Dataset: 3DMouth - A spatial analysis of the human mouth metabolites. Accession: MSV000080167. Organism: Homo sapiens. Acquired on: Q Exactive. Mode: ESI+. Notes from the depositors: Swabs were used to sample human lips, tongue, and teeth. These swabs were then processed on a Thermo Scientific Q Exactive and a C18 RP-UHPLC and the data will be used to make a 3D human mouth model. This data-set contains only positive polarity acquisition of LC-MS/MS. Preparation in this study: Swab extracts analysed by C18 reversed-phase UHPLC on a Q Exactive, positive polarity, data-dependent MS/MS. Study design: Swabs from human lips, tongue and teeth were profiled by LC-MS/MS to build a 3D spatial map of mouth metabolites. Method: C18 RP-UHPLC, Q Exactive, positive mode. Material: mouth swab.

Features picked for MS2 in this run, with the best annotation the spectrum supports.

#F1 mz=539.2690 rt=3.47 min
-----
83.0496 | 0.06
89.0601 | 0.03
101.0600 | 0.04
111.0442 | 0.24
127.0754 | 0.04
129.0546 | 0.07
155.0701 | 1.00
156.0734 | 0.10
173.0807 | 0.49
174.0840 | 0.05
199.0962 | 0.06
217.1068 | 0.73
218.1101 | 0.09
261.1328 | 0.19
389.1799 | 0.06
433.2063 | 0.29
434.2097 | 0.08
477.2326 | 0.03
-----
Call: Ion C24H43O13+, likely [M+H]+ of C24H42O13; structure open. Class: Carboxylic acids and derivatives.
Candidates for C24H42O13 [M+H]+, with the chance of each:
- O=C(CCCCC(=O)OCCOCCOC(=O)CCCCC(=O)OCCOCCO)OCCOCCO (in silico): 0.13
- other: 0.87
Annotated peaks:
- 433.2063 = C20H33O10+
- 389.1799 = C18H29O9+
- 261.1328 = C12H21O6+
- 199.0962 = C10H15O4+
- 129.0546 = C6H9O3+
- 111.0442 = C6H7O2+
- 83.0496 = C5H7O+

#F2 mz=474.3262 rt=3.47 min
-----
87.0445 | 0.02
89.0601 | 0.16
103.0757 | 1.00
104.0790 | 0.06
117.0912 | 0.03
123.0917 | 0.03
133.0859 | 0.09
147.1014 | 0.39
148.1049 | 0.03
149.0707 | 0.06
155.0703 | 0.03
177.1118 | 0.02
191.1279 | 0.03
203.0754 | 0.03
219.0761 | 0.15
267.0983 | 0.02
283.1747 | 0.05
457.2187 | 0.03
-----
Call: Ion C21H48NO10+, likely [M+NH4]+ of C21H44O10; structure open. Class: Organooxygen compounds.
Annotated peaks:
- 283.1747 = C12H27O7+
- 147.1014 = C7H15O3+
- 103.0757 = C5H11O2+
- 89.0601 = C4H9O2+

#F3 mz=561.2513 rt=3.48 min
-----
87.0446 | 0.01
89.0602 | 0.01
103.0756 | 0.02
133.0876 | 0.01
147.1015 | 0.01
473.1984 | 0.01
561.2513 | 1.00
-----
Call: Ion C24H42NaO13+, likely [M+Na]+ of C24H42O13; structure open. Class: Carboxylic acids and derivatives. This ion alone may not settle the call.
Annotated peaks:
- 561.2513 = C24H42NaO13+ precursor
- 473.1984 = C20H34NaO11+ loss of C4H8O2
- 147.1015 = C7H15O3+
- 103.0756 = C5H11O2+
- 89.0602 = C4H9O2+
- 87.0446 = C4H7O2+

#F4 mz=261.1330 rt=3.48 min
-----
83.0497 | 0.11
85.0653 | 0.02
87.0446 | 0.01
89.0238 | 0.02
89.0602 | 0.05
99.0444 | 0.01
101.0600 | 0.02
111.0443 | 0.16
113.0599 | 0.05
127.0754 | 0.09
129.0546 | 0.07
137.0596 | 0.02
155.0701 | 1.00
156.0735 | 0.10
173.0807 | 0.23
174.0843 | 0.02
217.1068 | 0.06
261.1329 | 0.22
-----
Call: Ion formula C12H21O6+; adduct and structure open. Possibly formed in the source.
Annotated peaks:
- 261.1329 = C12H21O6+ precursor
- 129.0546 = C6H9O3+
- 127.0754 = C7H11O2+
- 113.0599 = C6H9O2+
- 111.0443 = C6H7O2+
- 89.0602 = C4H9O2+
- 83.0497 = C5H7O+

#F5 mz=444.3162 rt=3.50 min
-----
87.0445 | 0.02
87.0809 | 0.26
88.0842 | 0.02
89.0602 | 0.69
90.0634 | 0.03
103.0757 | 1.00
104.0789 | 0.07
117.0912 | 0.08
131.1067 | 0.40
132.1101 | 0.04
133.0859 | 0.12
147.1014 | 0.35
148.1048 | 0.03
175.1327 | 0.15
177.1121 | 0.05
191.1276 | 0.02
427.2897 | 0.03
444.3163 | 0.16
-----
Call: Ion C20H46NO9+, likely [M+NH4]+ of C20H42O9; structure open. Class: Organooxygen compounds.
Candidates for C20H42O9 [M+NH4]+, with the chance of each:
- CCCOCCOCCOCCOCCOCCOCCOCCOCCOC: 0.35
- COCCOCCOCCOCCOCCOCCOCCOCCOC(C)C: 0.08
- other: 0.57
Annotated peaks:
- 444.3163 = C20H46NO9+ precursor
- 177.1121 = C8H17O4+
- 175.1327 = C9H19O3+
- 147.1014 = C7H15O3+
- 131.1067 = C7H15O2+
- 117.0912 = C6H13O2+
- 103.0757 = C5H11O2+
- 89.0602 = C4H9O2+
- 87.0809 = C5H11O+

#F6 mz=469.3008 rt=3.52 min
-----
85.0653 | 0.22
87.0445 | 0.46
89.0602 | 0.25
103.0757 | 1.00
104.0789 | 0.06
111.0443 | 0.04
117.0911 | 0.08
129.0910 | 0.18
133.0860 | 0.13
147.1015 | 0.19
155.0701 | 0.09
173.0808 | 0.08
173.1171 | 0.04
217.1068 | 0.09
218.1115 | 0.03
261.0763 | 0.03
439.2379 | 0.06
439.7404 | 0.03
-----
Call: Ion C22H45O10+, likely [M+H]+ of C22H44O10; structure open. Class: Organooxygen compounds.
Candidates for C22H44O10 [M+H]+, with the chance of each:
- C=CCOCCOCCOCCOCCOCCOCCOCCOCCOCCOC: 0.30
- COCCOCCOCCOCCOCCOCCOCCOCCOC1CCCCO1: 0.11
- other: 0.59
Annotated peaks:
- 147.1015 = C7H15O3+
- 129.0910 = C7H13O2+
- 117.0911 = C6H13O2+
- 111.0443 = C6H7O2+
- 103.0757 = C5H11O2+
- 89.0602 = C4H9O2+
- 87.0445 = C4H7O2+
- 85.0653 = C5H9O+

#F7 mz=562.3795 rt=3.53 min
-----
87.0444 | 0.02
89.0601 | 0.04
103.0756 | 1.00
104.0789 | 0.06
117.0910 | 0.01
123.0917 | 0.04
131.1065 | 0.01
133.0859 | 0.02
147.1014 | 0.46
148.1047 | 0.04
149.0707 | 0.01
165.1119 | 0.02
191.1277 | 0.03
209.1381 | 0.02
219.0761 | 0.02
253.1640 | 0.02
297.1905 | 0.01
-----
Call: Ion C25H56NO12+, likely [M+NH4]+ of C25H52O12; structure open. Class: Organooxygen compounds.
Candidates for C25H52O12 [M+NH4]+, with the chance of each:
- COCCOCCOCCOCCCOCCOCCOCCOCCOCCOCCOCCOC (in silico): 0.07
- CCOCCOCCOCCOCCOCCOCCOCCOCCOCCOCCOCCOC: 0.06
- other: 0.87
Annotated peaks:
- 147.1014 = C7H15O3+
- 103.0756 = C5H11O2+

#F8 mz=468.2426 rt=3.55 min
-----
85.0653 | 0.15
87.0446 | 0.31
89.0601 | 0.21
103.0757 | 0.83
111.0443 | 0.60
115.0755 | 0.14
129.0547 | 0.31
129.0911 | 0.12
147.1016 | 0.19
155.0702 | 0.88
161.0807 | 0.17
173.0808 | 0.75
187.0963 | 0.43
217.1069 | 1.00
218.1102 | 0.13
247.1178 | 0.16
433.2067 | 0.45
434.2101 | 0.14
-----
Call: Ion C20H38NO11+, likely [M+NH4]+ of C20H34O11; structure open. Class: Carboxylic acids and derivatives.
Candidates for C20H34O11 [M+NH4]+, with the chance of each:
- O=C(O)CCCCC(=O)OCCOCCOCCOCCOC(=O)CCCCC(=O)O: 0.24
- other: 0.76
Annotated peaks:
- 433.2067 = C20H33O10+ loss of H2O + NH3
- 247.1178 = C11H19O6+
- 187.0963 = C9H15O4+
- 161.0807 = C7H13O4+
- 147.1016 = C7H15O3+
- 129.0911 = C7H13O2+
- 129.0547 = C6H9O3+
- 115.0755 = C6H11O2+
- 111.0443 = C6H7O2+
- 103.0757 = C5H11O2+
- 89.0601 = C4H9O2+
- 87.0446 = C4H7O2+
- 85.0653 = C5H9O+

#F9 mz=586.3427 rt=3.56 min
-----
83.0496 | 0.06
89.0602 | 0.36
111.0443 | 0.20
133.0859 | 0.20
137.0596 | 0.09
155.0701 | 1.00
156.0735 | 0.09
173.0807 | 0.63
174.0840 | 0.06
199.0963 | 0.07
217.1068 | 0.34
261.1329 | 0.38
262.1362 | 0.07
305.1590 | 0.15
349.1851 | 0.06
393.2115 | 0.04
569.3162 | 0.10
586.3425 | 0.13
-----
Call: Ion C26H52NO13+, likely [M+NH4]+ of C26H48O13; structure open.
Annotated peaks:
- 586.3425 = C26H52NO13+ precursor
- 569.3162 = C26H49O13+ loss of NH3
- 393.2115 = C18H33O9+
- 349.1851 = C16H29O8+
- 305.1590 = C14H25O7+
- 261.1329 = C12H21O6+
- 199.0963 = C10H15O4+
- 137.0596 = C8H9O2+
- 111.0443 = C6H7O2+
- 89.0602 = C4H9O2+
- 83.0496 = C5H7O+

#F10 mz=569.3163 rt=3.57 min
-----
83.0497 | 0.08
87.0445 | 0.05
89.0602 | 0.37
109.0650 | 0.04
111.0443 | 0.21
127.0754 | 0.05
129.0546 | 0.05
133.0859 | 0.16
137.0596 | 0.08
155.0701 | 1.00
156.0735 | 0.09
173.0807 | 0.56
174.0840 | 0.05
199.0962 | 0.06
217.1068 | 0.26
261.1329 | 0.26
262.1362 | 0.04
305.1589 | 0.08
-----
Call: Ion formula C26H49O13+; adduct and structure open.
Annotated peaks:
- 305.1589 = C14H25O7+
- 261.1329 = C12H21O6+
- 199.0962 = C10H15O4+
- 137.0596 = C8H9O2+
- 129.0546 = C6H9O3+
- 127.0754 = C7H11O2+
- 111.0443 = C6H7O2+
- 109.0650 = C7H9O+
- 89.0602 = C4H9O2+
- 87.0445 = C4H7O2+
- 83.0497 = C5H7O+

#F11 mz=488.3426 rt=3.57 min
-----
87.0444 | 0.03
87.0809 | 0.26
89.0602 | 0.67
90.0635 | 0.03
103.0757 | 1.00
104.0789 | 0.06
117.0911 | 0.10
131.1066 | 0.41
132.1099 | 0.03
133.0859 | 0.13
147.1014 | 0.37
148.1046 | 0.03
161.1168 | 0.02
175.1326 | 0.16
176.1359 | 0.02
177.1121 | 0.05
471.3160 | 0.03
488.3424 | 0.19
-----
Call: Ion C22H50NO10+, likely [M+NH4]+ of C22H46O10; structure open. Class: Organooxygen compounds.
Candidates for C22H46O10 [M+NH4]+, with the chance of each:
- CCCOCCOCCOCCOCCOCCOCCOCCOCCOCCOC: 0.49
- COCCOCCOCCOCCOCCOCCOCCOCCOCCOC(C)C: 0.14
- other: 0.37
Annotated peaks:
- 488.3424 = C22H50NO10+ precursor
- 177.1121 = C8H17O4+
- 175.1326 = C9H19O3+
- 147.1014 = C7H15O3+
- 131.1066 = C7H15O2+
- 117.0911 = C6H13O2+
- 103.0757 = C5H11O2+
- 89.0602 = C4H9O2+
- 87.0809 = C5H11O+

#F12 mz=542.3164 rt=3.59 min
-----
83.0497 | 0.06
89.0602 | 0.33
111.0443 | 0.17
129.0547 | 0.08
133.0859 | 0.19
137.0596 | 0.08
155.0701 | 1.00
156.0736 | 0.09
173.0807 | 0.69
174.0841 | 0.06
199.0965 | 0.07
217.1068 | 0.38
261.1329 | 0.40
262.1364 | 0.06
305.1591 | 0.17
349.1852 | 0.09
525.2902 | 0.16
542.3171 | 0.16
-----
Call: Ion C24H48NO12+, likely [M+NH4]+ of C24H44O12; structure open. Class: Carboxylic acids and derivatives.
Annotated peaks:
- 542.3171 = C24H48NO12+ precursor
- 525.2902 = C24H45O12+ loss of NH3
- 349.1852 = C16H29O8+
- 305.1591 = C14H25O7+
- 261.1329 = C12H21O6+
- 199.0965 = C10H15O4+
- 137.0596 = C8H9O2+
- 129.0547 = C6H9O3+
- 111.0443 = C6H7O2+
- 89.0602 = C4H9O2+
- 83.0497 = C5H7O+

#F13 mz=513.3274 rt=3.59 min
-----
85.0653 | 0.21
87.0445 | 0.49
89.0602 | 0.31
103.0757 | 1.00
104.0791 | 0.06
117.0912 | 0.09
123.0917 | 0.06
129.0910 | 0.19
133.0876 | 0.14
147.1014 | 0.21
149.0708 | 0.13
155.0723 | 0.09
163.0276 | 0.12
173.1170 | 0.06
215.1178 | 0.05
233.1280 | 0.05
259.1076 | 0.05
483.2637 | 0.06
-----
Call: Ion C24H49O11+, likely [M+H]+ of C24H48O11; structure open.
Candidates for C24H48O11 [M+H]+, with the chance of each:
- C=CCOCCOCCOCCOCCOCCOCCOCCOCCOCCOCCOC: 0.14
- other: 0.86
Annotated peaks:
- 173.1170 = C9H17O3+
- 147.1014 = C7H15O3+
- 129.0910 = C7H13O2+
- 117.0912 = C6H13O2+
- 103.0757 = C5H11O2+
- 89.0602 = C4H9O2+
- 87.0445 = C4H7O2+
- 85.0653 = C5H9O+

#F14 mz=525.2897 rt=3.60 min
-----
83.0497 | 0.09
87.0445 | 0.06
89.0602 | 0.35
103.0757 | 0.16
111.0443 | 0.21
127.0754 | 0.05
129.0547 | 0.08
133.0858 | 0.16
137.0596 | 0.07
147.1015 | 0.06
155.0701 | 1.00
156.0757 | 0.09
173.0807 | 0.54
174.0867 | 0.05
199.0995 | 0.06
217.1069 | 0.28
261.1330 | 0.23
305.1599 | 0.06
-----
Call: Ion C24H45O12+, likely [M+H]+ of C24H44O12; structure open.
Annotated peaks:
- 305.1599 = C14H25O7+
- 261.1330 = C12H21O6+
- 147.1015 = C7H15O3+
- 137.0596 = C8H9O2+
- 129.0547 = C6H9O3+
- 127.0754 = C7H11O2+
- 111.0443 = C6H7O2+
- 103.0757 = C5H11O2+
- 89.0602 = C4H9O2+
- 87.0445 = C4H7O2+
- 83.0497 = C5H7O+

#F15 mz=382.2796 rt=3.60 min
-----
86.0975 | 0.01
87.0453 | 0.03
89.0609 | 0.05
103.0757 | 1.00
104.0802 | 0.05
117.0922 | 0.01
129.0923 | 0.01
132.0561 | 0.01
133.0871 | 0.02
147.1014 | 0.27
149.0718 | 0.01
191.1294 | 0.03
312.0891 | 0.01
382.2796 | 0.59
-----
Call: Ion formula C18H40NO7+; adduct and structure open. Class: Organooxygen compounds.
Candidates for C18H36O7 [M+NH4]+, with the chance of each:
- C=CCCCOCCOCCOCCOCCOCCOCCOC: 0.17
- other: 0.83
Annotated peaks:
- 382.2796 = C18H40NO7+ precursor
- 147.1014 = C7H15O3+
- 103.0757 = C5H11O2+
- 89.0609 = C4H9O2+

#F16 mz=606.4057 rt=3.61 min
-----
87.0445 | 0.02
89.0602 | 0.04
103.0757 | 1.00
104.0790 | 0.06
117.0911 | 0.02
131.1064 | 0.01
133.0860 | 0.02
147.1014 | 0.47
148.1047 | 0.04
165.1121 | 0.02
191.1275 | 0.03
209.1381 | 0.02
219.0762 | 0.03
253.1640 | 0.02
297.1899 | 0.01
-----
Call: Ion C27H60NO13+, likely [M+NH4]+ of C27H56O13; structure open. Class: Organooxygen compounds.
Candidates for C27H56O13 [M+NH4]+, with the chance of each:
- CCOCCOCCOCCOCCOCCOCCOCCOCCOCCOCCOCCOCCOC: 0.30
- other: 0.70
Annotated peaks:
- 147.1014 = C7H15O3+
- 103.0757 = C5H11O2+
- 89.0602 = C4H9O2+

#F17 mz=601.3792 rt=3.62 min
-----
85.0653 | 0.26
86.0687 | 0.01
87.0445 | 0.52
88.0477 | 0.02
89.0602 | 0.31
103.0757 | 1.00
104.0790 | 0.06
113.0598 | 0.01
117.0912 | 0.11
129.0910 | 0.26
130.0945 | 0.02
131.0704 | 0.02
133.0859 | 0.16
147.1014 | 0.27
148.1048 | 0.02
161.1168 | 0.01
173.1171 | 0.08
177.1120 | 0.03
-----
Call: Ion formula C28H57O13+; adduct and structure open.
Annotated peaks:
- 173.1171 = C9H17O3+
- 147.1014 = C7H15O3+
- 129.0910 = C7H13O2+
- 117.0912 = C6H13O2+
- 103.0757 = C5H11O2+
- 89.0602 = C4H9O2+
- 87.0445 = C4H7O2+
- 85.0653 = C5H9O+

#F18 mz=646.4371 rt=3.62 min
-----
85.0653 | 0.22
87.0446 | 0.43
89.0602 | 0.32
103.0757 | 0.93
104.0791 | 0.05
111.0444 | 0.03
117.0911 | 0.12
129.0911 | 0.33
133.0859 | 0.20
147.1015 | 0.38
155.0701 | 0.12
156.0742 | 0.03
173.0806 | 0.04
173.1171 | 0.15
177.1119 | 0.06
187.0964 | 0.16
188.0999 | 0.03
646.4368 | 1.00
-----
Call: Ion C30H64NO13+, likely [M+NH4]+ of C30H60O13; structure open. Class: Organooxygen compounds.
Candidates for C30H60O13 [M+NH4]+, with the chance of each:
- C=CCOCCOCCOCCOCCOCCOCCOCCOCCOCCOCCOCCOCCOC(C)C: 0.36
- COCCOCCOCCOCCOCCOCCOCCOCCOCCOCCOCCOCCC(=O)C(C)(C)C: 0.03
- C=CCOCCOCCOCCOCCOCCOCCOCCOCCOCCOCCOCCOCCOCCC (in silico): 0.03
- other: 0.58
Annotated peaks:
- 646.4368 = C30H64NO13+ precursor
- 187.0964 = C9H15O4+
- 177.1119 = C8H17O4+
- 173.1171 = C9H17O3+
- 147.1015 = C7H15O3+
- 129.0911 = C7H13O2+
- 117.0911 = C6H13O2+
- 103.0757 = C5H11O2+
- 89.0602 = C4H9O2+
- 87.0446 = C4H7O2+
- 85.0653 = C5H9O+

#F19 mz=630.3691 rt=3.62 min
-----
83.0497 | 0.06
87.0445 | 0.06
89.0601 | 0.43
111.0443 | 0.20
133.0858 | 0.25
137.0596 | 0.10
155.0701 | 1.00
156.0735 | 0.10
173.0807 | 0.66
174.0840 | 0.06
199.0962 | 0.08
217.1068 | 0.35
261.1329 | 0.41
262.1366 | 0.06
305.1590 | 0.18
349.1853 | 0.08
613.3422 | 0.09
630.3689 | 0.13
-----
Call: Ion C28H56NO14+, likely [M+NH4]+ of C28H52O14; structure open.
Annotated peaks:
- 630.3689 = C28H56NO14+ precursor
- 613.3422 = C28H53O14+ loss of NH3
- 349.1853 = C16H29O8+
- 305.1590 = C14H25O7+
- 261.1329 = C12H21O6+
- 199.0962 = C10H15O4+
- 137.0596 = C8H9O2+
- 111.0443 = C6H7O2+
- 89.0601 = C4H9O2+
- 87.0445 = C4H7O2+
- 83.0497 = C5H7O+

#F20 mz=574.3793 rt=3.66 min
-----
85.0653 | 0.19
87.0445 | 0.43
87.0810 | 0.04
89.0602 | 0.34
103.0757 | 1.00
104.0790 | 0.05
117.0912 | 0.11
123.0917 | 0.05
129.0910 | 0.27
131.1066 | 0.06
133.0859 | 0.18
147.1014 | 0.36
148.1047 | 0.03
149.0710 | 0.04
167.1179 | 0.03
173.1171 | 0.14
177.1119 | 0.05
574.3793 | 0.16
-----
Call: Ion C26H56NO12+, likely [M+NH4]+ of C26H52O12; structure open. Class: Organooxygen compounds.
Candidates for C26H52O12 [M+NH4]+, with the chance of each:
- C=CCOCCOCCOCCOCCOCCOCCOCCOCCOCCOCCOCCOC: 0.50
- COCCOCCOCCOCCOCCOCCOCCOCCOCCOCCOC1CCCCO1: 0.06
- COCCOCCOCCOCCOCCOCCOCCOCCOCCOCCC(=O)OC(C)(C)C: 0.05
- other: 0.39
Annotated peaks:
- 574.3793 = C26H56NO12+ precursor
- 177.1119 = C8H17O4+
- 173.1171 = C9H17O3+
- 147.1014 = C7H15O3+
- 131.1066 = C7H15O2+
- 129.0910 = C7H13O2+
- 117.0912 = C6H13O2+
- 103.0757 = C5H11O2+
- 89.0602 = C4H9O2+
- 87.0445 = C4H7O2+
- 85.0653 = C5H9O+

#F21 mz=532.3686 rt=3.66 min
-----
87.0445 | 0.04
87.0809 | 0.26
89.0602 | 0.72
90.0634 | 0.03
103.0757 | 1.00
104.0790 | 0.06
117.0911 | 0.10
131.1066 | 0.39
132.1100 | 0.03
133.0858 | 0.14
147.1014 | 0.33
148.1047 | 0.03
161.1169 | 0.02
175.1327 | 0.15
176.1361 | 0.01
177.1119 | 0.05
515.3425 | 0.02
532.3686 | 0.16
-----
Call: Ion C24H54NO11+, likely [M+NH4]+ of C24H50O11; structure open. Class: Organooxygen compounds.
Candidates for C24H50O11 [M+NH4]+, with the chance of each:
- CCCOCCOCCOCCOCCOCCOCCOCCOCCOCCOCCOC: 0.30
- COCCOCCOCCOCCOCCOCCOCCOCCOCCOCCOC(C)C: 0.27
- other: 0.43
Annotated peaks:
- 532.3686 = C24H54NO11+ precursor
- 177.1119 = C8H17O4+
- 175.1327 = C9H19O3+
- 147.1014 = C7H15O3+
- 131.1066 = C7H15O2+
- 117.0911 = C6H13O2+
- 103.0757 = C5H11O2+
- 89.0602 = C4H9O2+
- 87.0809 = C5H11O+

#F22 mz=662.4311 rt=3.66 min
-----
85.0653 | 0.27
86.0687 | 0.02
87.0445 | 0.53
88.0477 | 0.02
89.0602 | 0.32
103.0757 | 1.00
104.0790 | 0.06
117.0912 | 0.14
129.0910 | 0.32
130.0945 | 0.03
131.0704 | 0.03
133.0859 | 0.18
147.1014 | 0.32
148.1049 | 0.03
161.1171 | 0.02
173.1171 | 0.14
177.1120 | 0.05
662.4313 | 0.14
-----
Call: Ion C30H64NO14+, likely [M+NH4]+ of C30H60O14; structure open. Class: Organooxygen compounds.
Candidates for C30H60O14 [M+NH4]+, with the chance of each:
- C=CCOCCOCCOCCOCCOCCOCCOCCOCCOCCOCCOCCOCCOCCOC: 0.30
- COCCOCCOCCOCCOCCOCCOCCOCCOCCOCCOCCOCCOC1CCCCO1: 0.11
- COCCOCCOCCOCCOCCOCCOCCOCCOCCOCCOCCOCCC(=O)OC(C)(C)C: 0.05
- C=COCCCOCCOCCOCCOCCOCCOCCOCCOCCOCCOCCOCCOCCOC: 0.04
- other: 0.50
Annotated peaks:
- 662.4313 = C30H64NO14+ precursor
- 177.1120 = C8H17O4+
- 173.1171 = C9H17O3+
- 147.1014 = C7H15O3+
- 129.0910 = C7H13O2+
- 117.0912 = C6H13O2+
- 103.0757 = C5H11O2+
- 89.0602 = C4H9O2+
- 87.0445 = C4H7O2+
- 85.0653 = C5H9O+

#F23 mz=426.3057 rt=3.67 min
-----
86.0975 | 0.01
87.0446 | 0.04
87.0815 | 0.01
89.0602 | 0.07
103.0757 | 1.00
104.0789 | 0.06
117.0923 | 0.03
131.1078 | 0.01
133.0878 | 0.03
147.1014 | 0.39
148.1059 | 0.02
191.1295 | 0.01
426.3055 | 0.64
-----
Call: Ion formula C20H44NO8+; adduct and structure open.
Annotated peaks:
- 426.3055 = C20H44NO8+ precursor
- 147.1014 = C7H15O3+
- 103.0757 = C5H11O2+
- 89.0602 = C4H9O2+
- 87.0446 = C4H7O2+

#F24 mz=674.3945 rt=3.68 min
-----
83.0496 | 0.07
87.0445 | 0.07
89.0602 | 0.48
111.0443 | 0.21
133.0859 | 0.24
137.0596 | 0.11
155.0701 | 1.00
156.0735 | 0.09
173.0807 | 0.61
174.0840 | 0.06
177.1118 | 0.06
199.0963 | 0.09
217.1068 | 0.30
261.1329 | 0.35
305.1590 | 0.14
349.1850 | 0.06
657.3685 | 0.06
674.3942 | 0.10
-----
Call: Ion C30H60NO15+, likely [M+NH4]+ of C30H56O15; structure open.
Annotated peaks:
- 674.3942 = C30H60NO15+ precursor
- 657.3685 = C30H57O15+ loss of NH3
- 349.1850 = C16H29O8+
- 305.1590 = C14H25O7+
- 261.1329 = C12H21O6+
- 199.0963 = C10H15O4+
- 177.1118 = C8H17O4+
- 137.0596 = C8H9O2+
- 111.0443 = C6H7O2+
- 89.0602 = C4H9O2+
- 87.0445 = C4H7O2+
- 83.0496 = C5H7O+

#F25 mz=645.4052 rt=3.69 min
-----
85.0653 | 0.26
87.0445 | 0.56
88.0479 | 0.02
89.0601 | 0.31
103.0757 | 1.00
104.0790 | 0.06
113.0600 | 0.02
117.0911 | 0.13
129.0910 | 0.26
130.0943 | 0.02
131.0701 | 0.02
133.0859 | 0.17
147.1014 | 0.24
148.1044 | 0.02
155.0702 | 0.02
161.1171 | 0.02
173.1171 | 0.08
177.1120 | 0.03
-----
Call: Ion formula C30H61O14+; adduct and structure open. Class: Organooxygen compounds.
Annotated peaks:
- 173.1171 = C9H17O3+
- 147.1014 = C7H15O3+
- 129.0910 = C7H13O2+
- 117.0911 = C6H13O2+
- 103.0757 = C5H11O2+
- 89.0601 = C4H9O2+
- 87.0445 = C4H7O2+
- 85.0653 = C5H9O+

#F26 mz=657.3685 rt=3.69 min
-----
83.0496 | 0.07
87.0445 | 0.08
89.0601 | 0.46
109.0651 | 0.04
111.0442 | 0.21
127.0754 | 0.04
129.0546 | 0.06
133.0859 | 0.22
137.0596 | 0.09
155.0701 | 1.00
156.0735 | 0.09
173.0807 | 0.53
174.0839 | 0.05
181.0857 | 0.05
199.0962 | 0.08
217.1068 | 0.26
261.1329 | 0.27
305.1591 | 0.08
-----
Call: Ion formula C30H57O15+; adduct and structure open.
Annotated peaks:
- 305.1591 = C14H25O7+
- 261.1329 = C12H21O6+
- 199.0962 = C10H15O4+
- 181.0857 = C10H13O3+
- 137.0596 = C8H9O2+
- 129.0546 = C6H9O3+
- 127.0754 = C7H11O2+
- 111.0442 = C6H7O2+
- 109.0651 = C7H9O+
- 89.0601 = C4H9O2+
- 87.0445 = C4H7O2+
- 83.0496 = C5H7O+

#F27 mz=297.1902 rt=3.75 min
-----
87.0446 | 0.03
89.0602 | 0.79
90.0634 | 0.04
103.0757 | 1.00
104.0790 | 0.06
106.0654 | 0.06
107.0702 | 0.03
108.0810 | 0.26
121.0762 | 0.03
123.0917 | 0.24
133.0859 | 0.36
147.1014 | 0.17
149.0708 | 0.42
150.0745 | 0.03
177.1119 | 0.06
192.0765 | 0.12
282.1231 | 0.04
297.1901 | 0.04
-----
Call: Ion C13H29O7+, likely [M+H]+ of C13H28O7; structure open. Class: Organooxygen compounds.
Candidates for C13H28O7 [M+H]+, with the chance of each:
- hexaethylene glycol monomethyl ether, COCCOCCOCCOCCOCCOCCO: 0.55
- other: 0.45
Annotated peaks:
- 297.1901 = C13H29O7+ precursor
- 177.1119 = C8H17O4+
- 147.1014 = C7H15O3+
- 103.0757 = C5H11O2+
- 89.0602 = C4H9O2+

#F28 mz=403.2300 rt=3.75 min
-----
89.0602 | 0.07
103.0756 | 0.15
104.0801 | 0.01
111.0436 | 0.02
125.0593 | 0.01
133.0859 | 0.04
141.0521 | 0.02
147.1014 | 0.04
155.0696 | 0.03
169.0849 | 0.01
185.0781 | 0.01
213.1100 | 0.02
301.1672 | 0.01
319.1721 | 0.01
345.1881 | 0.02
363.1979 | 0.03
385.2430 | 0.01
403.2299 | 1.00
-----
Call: Ion C18H36NaO8+, likely [M+Na]+ of C18H36O8; structure open. Class: Organooxygen compounds.
Annotated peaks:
- 403.2299 = C18H36NaO8+ precursor
- 363.1979 = C15H32NaO8+ loss of C3H4
- 345.1881 = C15H30NaO7+ loss of C3H6O
- 319.1721 = C13H28NaO7+ loss of C5H8O
- 213.1100 = C9H18NaO4+
- 185.0781 = C7H14NaO4+
- 169.0849 = C7H14NaO3+
- 147.1014 = C7H15O3+
- 141.0521 = C5H10NaO3+
- 125.0593 = C7H9O2+
- 111.0436 = C6H7O2+
- 103.0756 = C5H11O2+
- 89.0602 = C4H9O2+

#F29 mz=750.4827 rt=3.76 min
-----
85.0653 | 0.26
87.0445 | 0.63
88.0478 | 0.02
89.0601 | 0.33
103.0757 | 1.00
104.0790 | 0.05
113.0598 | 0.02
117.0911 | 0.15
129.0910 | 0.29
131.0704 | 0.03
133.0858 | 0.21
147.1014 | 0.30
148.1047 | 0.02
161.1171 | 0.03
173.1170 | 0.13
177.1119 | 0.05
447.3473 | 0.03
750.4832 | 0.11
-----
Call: Ion C34H72NO16+, likely [M+NH4]+ of C34H68O16; structure open. Class: Organooxygen compounds.
Candidates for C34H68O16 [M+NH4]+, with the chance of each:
- C=CCOCCOCCOCCOCCOCCOCCOCCOCCOCCOCCOCCOCCOCCOCCOCCOC: 0.44
- C=C(C)OCCOCCOCCOCCOCCOCCOCCOCCOCCOCCOCCOCCOCCOCCOCCOC (in silico): 0.03
- C=COCCCOCCOCCOCCOCCOCCOCCOCCOCCOCCOCCOCCOCCOCCOCCOC: 0.03
- COCCOCCOCCOCCOCCOCCOCCOCCOCCOCCOCCOCCOCCOCCOC1CCCCO1 (in silico): 0.03
- other: 0.47
Annotated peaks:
- 750.4832 = C34H72NO16+ precursor
- 177.1119 = C8H17O4+
- 173.1170 = C9H17O3+
- 147.1014 = C7H15O3+
- 129.0910 = C7H13O2+
- 117.0911 = C6H13O2+
- 103.0757 = C5H11O2+
- 89.0601 = C4H9O2+
- 87.0445 = C4H7O2+
- 85.0653 = C5H9O+
